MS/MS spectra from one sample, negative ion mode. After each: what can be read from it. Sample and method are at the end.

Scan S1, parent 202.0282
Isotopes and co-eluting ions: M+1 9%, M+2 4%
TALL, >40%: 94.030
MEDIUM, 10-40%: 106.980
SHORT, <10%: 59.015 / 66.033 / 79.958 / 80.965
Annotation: Formula only (level 4): C6H9N3O3S, [M-H]-. It comes off at 353 s.
Peak assignments: 59.015 C2H3O2- | 80.965 HO3S- | 94.030 C5H4NO- | 106.980 C2H3O3S- loss of C4H5N3

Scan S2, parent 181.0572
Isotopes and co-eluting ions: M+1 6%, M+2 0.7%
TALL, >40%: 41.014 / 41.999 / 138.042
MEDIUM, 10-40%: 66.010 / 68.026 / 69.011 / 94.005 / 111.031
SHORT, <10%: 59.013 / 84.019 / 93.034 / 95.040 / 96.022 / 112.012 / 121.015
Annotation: Level 4: C6H8F3N2O-. It comes off at 325 s.
Peak assignments: 41.999 CNO- | 69.011 C2HN2O-

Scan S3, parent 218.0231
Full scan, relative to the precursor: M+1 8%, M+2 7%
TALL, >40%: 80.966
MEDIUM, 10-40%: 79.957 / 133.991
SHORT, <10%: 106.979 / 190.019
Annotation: Likely formula C6H9N3O4S ([M-H]-, ion C6H8N3O4S-). It comes off at 45 s.
Peak assignments: 80.966 HO3S-

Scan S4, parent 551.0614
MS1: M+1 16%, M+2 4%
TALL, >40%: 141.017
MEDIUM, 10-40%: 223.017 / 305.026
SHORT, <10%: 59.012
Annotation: Unassigned. It comes off at 330 s.

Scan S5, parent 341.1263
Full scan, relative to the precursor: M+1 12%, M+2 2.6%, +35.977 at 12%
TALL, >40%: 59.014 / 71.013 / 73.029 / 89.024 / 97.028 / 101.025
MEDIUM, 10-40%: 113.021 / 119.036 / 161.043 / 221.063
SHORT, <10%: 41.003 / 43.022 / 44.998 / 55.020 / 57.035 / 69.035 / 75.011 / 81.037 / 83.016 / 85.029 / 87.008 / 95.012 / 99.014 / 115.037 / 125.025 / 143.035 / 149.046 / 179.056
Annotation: Likely formula C16H22O8 ([M-H]-, ion C16H21O8-). Class: Organooxygen compounds. It comes off at 375 s.
Peak assignments: 44.998 CHO2- | 59.014 C2H3O2- | 71.013 C3H3O2- | 73.029 C3H5O2- | 83.016 C4H3O2- | 85.029 C4H5O2- | 87.008 C3H3O3- | 89.024 C3H5O3- | 101.025 C4H5O3- | 119.036 C4H7O4- | 125.025 C6H5O3- | 143.035 C6H7O4- | 149.046 C5H9O5- | 179.056 C6H11O6- | 221.063 C15H9O2-

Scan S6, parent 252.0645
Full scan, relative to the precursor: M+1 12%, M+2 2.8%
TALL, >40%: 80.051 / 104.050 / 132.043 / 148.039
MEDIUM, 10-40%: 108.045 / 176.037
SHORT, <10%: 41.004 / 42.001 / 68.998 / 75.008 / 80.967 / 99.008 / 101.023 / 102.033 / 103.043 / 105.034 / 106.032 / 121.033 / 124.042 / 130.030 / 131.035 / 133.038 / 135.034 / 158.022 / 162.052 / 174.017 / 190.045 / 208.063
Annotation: C10H13F3NOS- fits the precursor and fragments; [M-H]- of C10H14F3NOS. Structure not assigned. It comes off at 175 s.
Peak assignments: 68.998 CF3- | 80.051 C5H6N- | 104.050 C7H6N- | 108.045 C6H6NO- | 148.039 C6H5F3N- | 208.063 C8H12F2NOS- loss of C2HF

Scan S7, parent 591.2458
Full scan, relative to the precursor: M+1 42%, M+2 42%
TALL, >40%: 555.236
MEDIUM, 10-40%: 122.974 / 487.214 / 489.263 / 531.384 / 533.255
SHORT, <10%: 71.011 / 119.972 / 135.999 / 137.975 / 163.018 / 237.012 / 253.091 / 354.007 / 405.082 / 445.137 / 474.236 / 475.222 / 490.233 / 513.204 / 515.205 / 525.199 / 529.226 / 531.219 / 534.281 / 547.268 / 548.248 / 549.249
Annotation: Ion C33H36FN2O7-; neutral C33H37FN2O7, RDBE 16; structure open. It comes off at 92 s.
Peak assignments: 122.974 C2FO5- | 163.018 C4H4FN2O4- | 489.263 C30H34FN2O3- | 515.205 C30H28FN2O5- loss of C3H8O2 | 533.255 C31H34FN2O5- loss of C2H2O2 | 547.268 C32H36FN2O5- loss of CO2 | 548.248 C32H35FNO6- loss of HNCO | 549.249 C31H34FN2O6- loss of C2H2O | 555.236 C33H32FN2O5- loss of 2 H2O

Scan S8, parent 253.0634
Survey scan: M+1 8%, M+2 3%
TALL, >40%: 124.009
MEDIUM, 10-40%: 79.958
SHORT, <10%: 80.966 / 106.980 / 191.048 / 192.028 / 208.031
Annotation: C11H13N2O3S- fits the precursor and fragments; [M-H]- of C11H14N2O3S. Structure not assigned. It comes off at 373 s.
Peak assignments: 106.980 C2H3O3S- | 124.009 C2H6NO3S- | 191.048 C9H7N2O3- loss of C2H6S

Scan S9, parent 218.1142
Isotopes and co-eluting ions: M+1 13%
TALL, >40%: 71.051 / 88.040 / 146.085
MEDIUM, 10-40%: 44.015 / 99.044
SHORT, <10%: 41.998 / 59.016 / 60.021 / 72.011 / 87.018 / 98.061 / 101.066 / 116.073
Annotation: Likely formula C8H17N3O4 ([M-H]-, ion C8H16N3O4-). It comes off at 257 s.
Peak assignments: 41.998 CNO- | 44.015 CH2NO- | 71.051 C4H7O- | 88.040 C3H6NO2- | 116.073 C5H10NO2- | 146.085 C6H12NO3- loss of C2H4N2O

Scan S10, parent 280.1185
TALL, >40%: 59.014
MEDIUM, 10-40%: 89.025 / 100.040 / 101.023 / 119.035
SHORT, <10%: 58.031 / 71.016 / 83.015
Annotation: Level 4: C14H19NO5 | [M-H]-. It comes off at 246 s.
Peak assignments: 59.014 C2H3O2- | 71.016 C3H3O2- | 83.015 C4H3O2- | 89.025 C3H5O3- | 100.040 C4H6NO2- | 119.035 C4H7O4-

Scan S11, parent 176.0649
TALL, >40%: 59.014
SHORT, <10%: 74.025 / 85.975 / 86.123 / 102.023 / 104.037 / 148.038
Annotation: Ion C6H8F2N3O-; neutral C6H9F2N3O, RDBE 3; structure open. It comes off at 274 s.

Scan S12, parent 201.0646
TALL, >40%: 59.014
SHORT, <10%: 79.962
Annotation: Composition C11H9N2O2-; not identified further. It comes off at 268 s.
Peak assignments: 59.014 C2H3O2-

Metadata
Organism or sample type: Haliotis discus hannai
Instrument: ABI Sciex 5600 TripleTOF
Treatment: 31 °C acute heat for 3 hours
Method: negative ion mode, HILIC
Acclimation: 30 °C for 62 days
Material: hepatopancreas
Sample metadata: chromatography: HILIC; Acquity UPLC BEH Amide (100 x 2.1mm, 1.7µm); heat exposure: group H exposure to 31°C for 3hours
Study: Metabolomics Adaptation of Juvenile Pacific Abalone Haliotis discus hannai to Heat Stress
